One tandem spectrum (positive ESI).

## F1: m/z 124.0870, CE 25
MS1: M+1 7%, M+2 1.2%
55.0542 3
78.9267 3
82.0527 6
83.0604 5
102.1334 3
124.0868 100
Composition C6H10N3+; not identified further. Confidence 1.00. Elutes at 1432 s.
Peak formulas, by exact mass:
  55.0542 = C4H7+
  83.0604 = C4H7N2+
  124.0868 = precursor

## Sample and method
Source: Homo sapiens
Acquired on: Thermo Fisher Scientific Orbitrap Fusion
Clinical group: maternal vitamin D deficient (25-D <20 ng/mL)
Extract: methanol
Material: infant stool
Sample: sample source: Infant Stool MS Ionization; chromatography: Reversed phase; Phenomenex Luna C18 (100 mm x 1 mm, 3-micron, 100 angstrom Pore); vitamin d status: Low
Dataset: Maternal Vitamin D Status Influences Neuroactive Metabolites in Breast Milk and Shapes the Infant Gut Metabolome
